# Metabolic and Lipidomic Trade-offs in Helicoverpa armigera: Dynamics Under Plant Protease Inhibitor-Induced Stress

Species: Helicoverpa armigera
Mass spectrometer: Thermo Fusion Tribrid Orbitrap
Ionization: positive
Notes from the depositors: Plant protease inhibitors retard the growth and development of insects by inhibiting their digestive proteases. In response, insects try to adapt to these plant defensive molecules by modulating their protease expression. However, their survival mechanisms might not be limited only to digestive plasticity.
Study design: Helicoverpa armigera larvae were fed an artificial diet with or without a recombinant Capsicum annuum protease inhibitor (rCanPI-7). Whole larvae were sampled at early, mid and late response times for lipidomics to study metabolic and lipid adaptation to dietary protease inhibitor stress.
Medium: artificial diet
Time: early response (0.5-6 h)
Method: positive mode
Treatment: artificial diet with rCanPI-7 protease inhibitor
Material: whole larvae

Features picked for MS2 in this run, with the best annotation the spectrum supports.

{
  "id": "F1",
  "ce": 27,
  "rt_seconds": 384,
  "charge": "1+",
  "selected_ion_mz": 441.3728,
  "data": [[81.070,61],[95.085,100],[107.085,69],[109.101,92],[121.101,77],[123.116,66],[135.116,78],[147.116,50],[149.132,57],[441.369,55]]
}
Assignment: Ion formula C30H49O2+; adduct and structure open. Class: Prenol lipids.
Structure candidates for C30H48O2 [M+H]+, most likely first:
allobetulone, CC1(C)CCC23CCC4(C)C(CCC5C6(C)CCC(=O)C(C)(C)C6CCC54C)C2C1OC3: 0.08
Betulinaldehyde, C=C(C)C1CCC2(C=O)CCC3(C)C(CCC4C5(C)CCC(O)C(C)(C)C5CCC43C)C12: 0.04
CC1(C)CCC23CCC4(C)C(CCC5C6(C)C(=O)CCC(C)(C)C6CCC54C)C2C1OC3: 0.04
C=C(C=O)C1CCC2(C)CCC3(C)C(CCC4C5(C)CCC(O)C(C)(C)C5CCC43C)C12: 0.03
something else: 0.81
Fragment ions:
81.070 C6H9+
95.085 C7H11+
107.085 C8H11+
109.101 C8H13+
121.101 C9H13+
123.116 C9H15+
135.116 C10H15+
147.116 C11H15+
149.132 C11H17+
441.369 precursor

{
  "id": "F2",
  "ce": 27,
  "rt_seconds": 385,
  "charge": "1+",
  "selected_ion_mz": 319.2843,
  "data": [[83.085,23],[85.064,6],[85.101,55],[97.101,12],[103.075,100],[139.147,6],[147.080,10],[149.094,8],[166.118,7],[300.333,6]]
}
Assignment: Ion C18H39O4+, likely [M+H]+ of C18H38O4; structure open. Class: Organooxygen compounds.
Structure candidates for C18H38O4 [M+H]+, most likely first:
1-[2-[2-(2-methoxyethoxy)ethoxy]ethoxy]undecane, CCCCCCCCCCCOCCOCCOCCOC: 0.11
something else: 0.89
Fragment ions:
83.085 C6H11+
85.064 C5H9O+
85.101 C6H13+
97.101 C7H13+
103.075 C5H11O2+
139.147 C10H19+

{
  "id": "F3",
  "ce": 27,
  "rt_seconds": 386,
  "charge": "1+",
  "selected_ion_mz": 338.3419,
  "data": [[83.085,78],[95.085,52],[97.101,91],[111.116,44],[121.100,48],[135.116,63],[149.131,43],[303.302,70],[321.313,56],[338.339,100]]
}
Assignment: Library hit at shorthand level: FA 22:1 amide | C22H43NO | [M+H]+. Belongs to fatty acid amide.
Fragment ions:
83.085 C6H11+
95.085 C7H11+
97.101 C7H13+
111.116 C8H15+
121.100 C9H13+
135.116 C10H15+
149.131 C11H17+
303.302 C22H39+ loss of H2O + NH3
321.313 C22H41O+ loss of NH3
338.339 precursor

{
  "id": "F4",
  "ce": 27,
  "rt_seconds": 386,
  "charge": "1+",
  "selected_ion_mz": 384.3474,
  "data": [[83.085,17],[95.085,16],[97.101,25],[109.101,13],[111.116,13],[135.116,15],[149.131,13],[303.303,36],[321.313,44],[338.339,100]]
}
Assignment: Ion C23H46NO3+, likely [M+H]+ of C23H45NO3; structure open.
Structure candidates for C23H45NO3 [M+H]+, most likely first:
23-amino-23-oxotricosanoic acid, NC(=O)CCCCCCCCCCCCCCCCCCCCCC(=O)O: 0.14
something else: 0.86
Fragment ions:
83.085 C6H11+
95.085 C7H11+
97.101 C7H13+
109.101 C8H13+
111.116 C8H15+
135.116 C10H15+
149.131 C11H17+
303.303 C22H39+ loss of CH7NO3
321.313 C22H41O+ loss of CH5NO2
338.339 C22H44NO+ loss of CH2O2

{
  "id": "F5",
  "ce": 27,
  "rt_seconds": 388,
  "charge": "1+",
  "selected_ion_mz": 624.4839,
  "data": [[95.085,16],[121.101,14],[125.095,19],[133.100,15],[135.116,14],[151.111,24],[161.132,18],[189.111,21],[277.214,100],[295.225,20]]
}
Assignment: Tentative composition C36H66NO7+.
Fragment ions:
95.085 C7H11+
121.101 C9H13+
125.095 C8H13O+
133.100 C10H13+
135.116 C10H15+
151.111 C10H15O+
161.132 C12H17+
189.111 C9H17O4+
277.214 C18H29O2+
295.225 C18H31O3+

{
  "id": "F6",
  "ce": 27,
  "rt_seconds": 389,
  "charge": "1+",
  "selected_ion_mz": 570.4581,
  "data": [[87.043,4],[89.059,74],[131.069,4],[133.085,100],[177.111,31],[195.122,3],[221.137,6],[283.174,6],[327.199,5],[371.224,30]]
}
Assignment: Ion C29H64NO9+, likely [M+NH4]+ of C29H60O9; structure open. Class: Organooxygen compounds.
Structure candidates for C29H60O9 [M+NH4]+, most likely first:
CCCCCCCCCCCC(C)OCCOCCOCCOCCOCCOCCOCCOCCO: 0.26
CCCCCCCCCCCCCOCCOCCOCCOCCOCCOCCOCCOCCO: 0.14
CCCCCCCCCCC(CC)OCCOCCOCCOCCOCCOCCOCCOCCO (in silico): 0.04
CCCCCCC(CCCCCC)OCCOCCOCCOCCOCCOCCOCCOCCO (in silico): 0.03
something else: 0.53
Fragment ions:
87.043 C4H7O2+
89.059 C4H9O2+
133.085 C6H13O3+
177.111 C8H17O4+
221.137 C10H21O5+
283.174 C12H27O7+
327.199 C14H31O8+
371.224 C16H35O9+

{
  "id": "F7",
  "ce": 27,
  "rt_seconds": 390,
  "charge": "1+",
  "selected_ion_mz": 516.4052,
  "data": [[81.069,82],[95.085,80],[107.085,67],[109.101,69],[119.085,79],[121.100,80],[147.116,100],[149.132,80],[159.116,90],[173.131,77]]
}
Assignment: Ion C32H54NO4+, likely [M+NH4]+ of C32H50O4; structure open.
Fragment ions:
81.069 C6H9+
95.085 C7H11+
107.085 C8H11+
109.101 C8H13+
119.085 C9H11+
121.100 C9H13+
147.116 C11H15+
149.132 C11H17+
159.116 C12H15+
173.131 C13H17+

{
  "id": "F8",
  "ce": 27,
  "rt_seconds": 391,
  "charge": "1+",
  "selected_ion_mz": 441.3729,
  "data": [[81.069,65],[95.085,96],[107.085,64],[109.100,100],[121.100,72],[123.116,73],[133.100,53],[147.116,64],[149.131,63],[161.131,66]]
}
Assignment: Ion formula C30H49O2+; adduct and structure open. Class: Prenol lipids.
Fragment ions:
81.069 C6H9+
95.085 C7H11+
107.085 C8H11+
109.100 C8H13+
121.100 C9H13+
123.116 C9H15+
133.100 C10H13+
147.116 C11H15+
149.131 C11H17+
161.131 C12H17+

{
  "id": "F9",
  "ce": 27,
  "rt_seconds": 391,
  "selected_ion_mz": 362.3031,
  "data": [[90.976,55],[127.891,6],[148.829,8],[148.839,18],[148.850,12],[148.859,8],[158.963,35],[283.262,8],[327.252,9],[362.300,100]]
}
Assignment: Not annotated.

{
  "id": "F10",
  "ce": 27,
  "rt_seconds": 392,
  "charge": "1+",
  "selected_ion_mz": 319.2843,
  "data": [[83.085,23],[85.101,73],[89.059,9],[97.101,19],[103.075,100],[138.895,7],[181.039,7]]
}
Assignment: Ion C18H39O4+, likely [M+H]+ of C18H38O4; structure open. Class: Organooxygen compounds.
Structure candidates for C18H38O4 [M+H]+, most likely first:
1-[2-[2-(2-methoxyethoxy)ethoxy]ethoxy]undecane, CCCCCCCCCCCOCCOCCOCCOC: 0.11
something else: 0.89
Fragment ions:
83.085 C6H11+
85.101 C6H13+
97.101 C7H13+
103.075 C5H11O2+

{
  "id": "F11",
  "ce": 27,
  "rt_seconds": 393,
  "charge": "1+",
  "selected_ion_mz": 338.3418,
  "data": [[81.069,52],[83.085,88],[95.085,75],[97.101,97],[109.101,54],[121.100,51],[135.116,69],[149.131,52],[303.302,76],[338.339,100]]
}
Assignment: Ion formula C22H44NO+; adduct and structure open. Class: Fatty Acyls. May be an in-source fragment.
Fragment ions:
81.069 C6H9+
83.085 C6H11+
95.085 C7H11+
97.101 C7H13+
109.101 C8H13+
121.100 C9H13+
135.116 C10H15+
149.131 C11H17+
303.302 C22H39+ loss of H2O + NH3
338.339 precursor

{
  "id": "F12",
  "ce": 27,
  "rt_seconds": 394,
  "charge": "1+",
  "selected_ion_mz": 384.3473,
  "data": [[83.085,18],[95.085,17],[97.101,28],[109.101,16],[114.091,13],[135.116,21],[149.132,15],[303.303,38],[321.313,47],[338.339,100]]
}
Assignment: Ion C23H46NO3+, likely [M+H]+ of C23H45NO3; structure open.
Structure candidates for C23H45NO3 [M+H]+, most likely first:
23-amino-23-oxotricosanoic acid, NC(=O)CCCCCCCCCCCCCCCCCCCCCC(=O)O: 0.13
something else: 0.87
Fragment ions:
83.085 C6H11+
95.085 C7H11+
97.101 C7H13+
109.101 C8H13+
114.091 C6H12NO+
135.116 C10H15+
149.132 C11H17+
303.303 C22H39+ loss of CH7NO3
321.313 C22H41O+ loss of CH5NO2
338.339 C22H44NO+ loss of CH2O2
